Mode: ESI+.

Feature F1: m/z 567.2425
43.018:2 112.075:4 126.098:3 127.039:3 130.048:3 133.059:3 157.099:4 183.147:4 185.044:5[C8H9O5+] 186.222:3 203.051:2 218.998:2 220.168:4 273.054:4 273.144:18[C15H22NaO3+] 275.076:4[C11H15O8+] 285.089:2 301.087:3 333.078:16 335.095:68 335.184:2 336.098:5 345.165:5[C18H26NaO5+] 361.164:2 362.172:6 435.199:87 435.304:2 435.703:2 436.202:3 475.136:2 479.191:3 494.213:22 523.148:5 523.249:7[C25H40NaO10+ loss of CO2] 535.125:3 567.241:100[C26H40NaO12+ precursor]
Call: Likely formula C26H40O12 ([M+Na]+, ion C26H40NaO12+). tR 1.5 min.

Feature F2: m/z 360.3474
41.038:29[C3H5+] 42.033:5[C2H4N+] 43.017:4 43.054:98[C3H7+] 44.049:16[C2H6N+] 45.033:23[C2H5O+] 55.054:5[C4H7+] 57.070:75[C4H9+] 58.067:8 60.044:1[C2H6NO+] 67.053:4 69.069:2[C5H9+] 70.065:69[C4H8N+] 70.895:1 71.086:21[C5H11+] 85.101:10[C6H13+] 86.096:5 88.075:100[C4H10NO+] 88.111:3[C5H14N+] 97.030:2 101.023:4 102.091:34[C5H12NO+] 109.030:3 114.092:2[C6H12NO+] 117.033:1 132.101:3 142.074:3 146.115:2 159.079:4 171.114:2 226.214:3 253.271:3 255.113:3 298.311:16 299.206:2 299.310:4
Call: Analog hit: 2,2'-(Tetradecylimino)diethanol | CCCCCCCCCCCCCCN(CCO)CCO | [M+H]+ | delta +58.0419 | +C3H6O. Likely C21H45NO3, observed as [M+H]+. Treat the relationship as a lead only. tR 1.8 min.

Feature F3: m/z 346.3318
41.038:7[C3H5+] 42.033:4 43.054:21[C3H7+] 44.049:18[C2H6N+] 45.033:8[C2H5O+] 55.054:5[C4H7+] 56.049:38[C3H6N+] 56.077:2 57.069:29[C4H9+] 58.064:5[C3H8N+] 60.044:7[C2H6NO+] 60.080:3 71.086:5[C5H11+] 74.059:20[C3H8NO+] 76.064:2 86.061:1 88.075:100[C4H10NO+] 88.122:3 89.080:3 100.074:1 118.086:15[C5H12NO2+] 122.083:1 129.069:1 150.944:2 153.070:1 156.045:1 171.025:1 175.060:1 214.167:1 260.021:2 298.311:9[C19H40NO+ loss of CH4O2] 299.313:3 328.320:1 330.123:2
Call: Likely formula C20H43NO3 ([M+H]+, ion C20H44NO3+). tR 1.9 min.
Candidates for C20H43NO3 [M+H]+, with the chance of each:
- N,N-bis(2-hydroxyethyl)hexadecan-1-amine oxide, CCCCCCCCCCCCCCCC[N+]([O-])(CCO)CCO, p=44%
- CCCCCCCCCCCCCCC(O)C[N+]([O-])(CC)CCO (in silico), p=3%
- other, p=53%

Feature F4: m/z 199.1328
41.039:11[C3H5+] 43.017:3 55.054:15[C4H7+] 57.069:5[C4H9+] 67.054:4 69.069:3 79.055:5[C6H7+] 81.068:2 83.049:5[C5H7O+] 85.064:9[C5H9O+] 93.069:7[C7H9+] 95.086:12[C7H11+] 97.064:2 107.086:10[C8H11+ loss of C3H8O3] 109.100:14[C8H13+ loss of C3H6O3] 111.044:100[C6H7O2+ loss of C5H12O] 111.075:6 119.082:1 121.065:8[C8H9O+ loss of C3H10O2] 121.100:4 123.080:3 125.060:22[C7H9O2+ loss of C4H10O] 127.075:4 135.078:3 135.116:23[C10H15+ loss of CH2O2 + H2O] 137.132:5[C10H17+ loss of CH2O3] 139.076:6[C8H11O2+ loss of C3H8O] 143.083:4 143.106:2 145.100:17[C11H13+ loss of 3 H2O] 153.127:6[C10H17O+ loss of CH2O2] 163.111:42[C11H15O+ loss of 2 H2O] 164.115:2 181.122:79[C11H17O2+ loss of H2O] 181.188:3 199.133:6[C11H19O3+ precursor]
Call: Ion formula C11H19O3+; adduct and structure open. tR 1.9 min.

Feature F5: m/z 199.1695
41.038:3 43.054:13[C3H7+] 55.053:6[C4H7+] 57.069:8[C4H9+] 57.083:1 69.070:100[C5H9+] 71.046:2 111.116:86[C8H15+ loss of C4H8O2] 126.971:3 139.971:2 149.089:15 157.098:6 157.999:1 181.156:4 199.169:7[C12H23O2+ precursor]
Call: Ion formula C12H23O2+; adduct and structure open. tR 2.5 min.

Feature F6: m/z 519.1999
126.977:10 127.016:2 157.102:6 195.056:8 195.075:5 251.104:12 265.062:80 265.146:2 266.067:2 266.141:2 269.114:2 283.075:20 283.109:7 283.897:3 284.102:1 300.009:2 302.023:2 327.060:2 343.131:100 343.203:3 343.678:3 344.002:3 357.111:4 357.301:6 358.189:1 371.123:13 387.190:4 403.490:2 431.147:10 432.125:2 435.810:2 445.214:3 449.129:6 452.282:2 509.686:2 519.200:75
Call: Not annotated. tR 2.5 min.

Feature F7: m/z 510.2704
43.017:11[C2H3O+] 57.070:3 85.028:6[C4H5O2+] 91.054:9[C7H7+] 95.050:3 104.107:3 105.057:3 105.069:7[C8H9+] 109.064:3 119.086:5[C9H11+] 129.069:4 131.085:6[C10H11+] 133.101:39[C10H13+] 134.103:2 141.071:8 142.077:13[C11H10+•] 145.101:13[C11H13+] 147.117:6[C11H15+] 155.086:3 156.092:20[C12H12+•] 157.101:100[C12H13+] 157.164:4 158.101:3 166.078:7 171.117:53[C13H15+] 172.120:7 173.095:4 175.111:15[C12H15O+] 181.101:13[C14H13+] 184.085:3 189.126:8[C13H17O+] 199.111:23[C14H15O+] 209.097:5[C15H13O+] 217.123:11[C14H17O2+] 227.105:11[C15H15O2+] 245.117:9[C15H17O3+]
Call: Likely formula C26H36O9 ([M+NH4]+, ion C26H40NO9+). tR 2.7 min.

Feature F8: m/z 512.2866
133.101:3 156.093:4 157.101:21[C12H13+] 171.117:12[C13H15+] 175.111:1 181.101:1 189.128:1 199.112:2 217.122:5[C14H17O2+] 227.106:8[C15H15O2+] 245.117:100[C15H17O3+] 246.121:4
Call: Likely formula C26H38O9 ([M+NH4]+, ion C26H42NO9+). tR 2.8 min.

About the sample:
Sample origin: Thapsia garganica
Preparation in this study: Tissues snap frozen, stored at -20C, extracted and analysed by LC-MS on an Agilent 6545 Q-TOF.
Data set: Thapsia Chemical Defense
